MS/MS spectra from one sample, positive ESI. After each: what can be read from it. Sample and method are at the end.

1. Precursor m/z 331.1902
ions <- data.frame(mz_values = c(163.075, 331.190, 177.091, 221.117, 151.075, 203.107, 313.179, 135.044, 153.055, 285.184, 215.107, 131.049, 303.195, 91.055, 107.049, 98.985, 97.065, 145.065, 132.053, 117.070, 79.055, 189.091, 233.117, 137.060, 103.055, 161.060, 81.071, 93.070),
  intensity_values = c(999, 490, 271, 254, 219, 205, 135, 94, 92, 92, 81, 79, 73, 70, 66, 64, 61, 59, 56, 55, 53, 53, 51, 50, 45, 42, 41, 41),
  ion = c("C10H11O2+", "C20H27O4+ precursor", "C11H13O2+", "C13H17O3+", "C9H11O2+", "C13H15O2+", "C20H25O3+ (loss of H2O)", "C8H7O2+", "C8H9O3+", "C19H25O2+ (loss of CH2O2)", "C14H15O2+", "C9H7O+", "C19H27O3+ (loss of CO)", "C7H7+", "C7H7O+", NA, "C6H9O+", "C10H9O+", NA, "C9H9+", "C6H7+", "C12H13O2+", "C14H17O3+ (loss of C6H10O)", "C8H9O2+", "C8H7+", "C10H9O2+", "C6H9+", "C7H9+"))
Best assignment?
The ion is C20H27O4+. Energy setting: 27.5.

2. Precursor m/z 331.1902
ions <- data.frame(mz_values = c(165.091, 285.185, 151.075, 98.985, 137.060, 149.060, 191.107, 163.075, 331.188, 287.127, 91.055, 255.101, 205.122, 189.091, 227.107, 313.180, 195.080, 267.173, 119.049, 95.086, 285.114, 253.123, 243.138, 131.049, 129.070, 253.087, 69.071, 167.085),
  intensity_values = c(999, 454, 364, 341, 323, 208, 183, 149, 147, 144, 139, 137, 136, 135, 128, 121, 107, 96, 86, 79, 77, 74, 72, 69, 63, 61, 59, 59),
  ion = c("C10H13O2+", "C19H25O2+ (loss of CH2O2)", "C9H11O2+", NA, "C8H9O2+", "C9H9O2+", "C12H15O2+", "C10H11O2+", "C20H27O4+ precursor", "C17H19O4+ (loss of C3H8)", "C7H7+", NA, "C13H17O2+", "C12H13O2+", "C15H15O2+", "C20H25O3+ (loss of H2O)", NA, NA, "C8H7O+", "C7H11+", NA, "C17H17O2+ (loss of C3H10O2)", "C16H19O2+ (loss of C4H8O2)", "C9H7O+", "C10H9+", NA, NA, "C13H11+"))
What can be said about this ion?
The ion is C20H27O4+. Energy setting: 27.5.

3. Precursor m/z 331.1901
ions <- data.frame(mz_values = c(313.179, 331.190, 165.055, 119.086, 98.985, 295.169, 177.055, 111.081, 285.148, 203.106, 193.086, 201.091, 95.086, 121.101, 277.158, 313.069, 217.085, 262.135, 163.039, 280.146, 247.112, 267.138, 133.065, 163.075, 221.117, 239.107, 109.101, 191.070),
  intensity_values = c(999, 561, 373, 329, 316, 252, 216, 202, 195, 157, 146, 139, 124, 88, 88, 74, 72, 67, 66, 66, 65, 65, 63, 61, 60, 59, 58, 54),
  ion = c("C20H25O3+ (loss of H2O)", "C20H27O4+ precursor", "C9H9O3+", "C9H11+", NA, "C20H23O2+ (loss of 2 H2O)", "C10H9O3+", "C7H11O+", "C18H21O3+ (loss of C2H6O)", "C13H15O2+", "C11H13O3+", "C13H13O2+", "C7H11+", "C9H13+", "C20H21O+ (loss of 3 H2O)", NA, "C13H13O3+", NA, "C9H7O3+", NA, "C18H15O+ (loss of C2H12O3)", "C18H19O2+ (loss of C2H8O2)", "C9H9O+", "C10H11O2+", "C13H17O3+", NA, "C8H13+", "C11H11O3+"))
Annotation?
The ion is C20H27O4+. Energy setting: 27.5.

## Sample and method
Species named by the depositors: Scutellaria barbata
MS platform: Q Exactive
Dataset: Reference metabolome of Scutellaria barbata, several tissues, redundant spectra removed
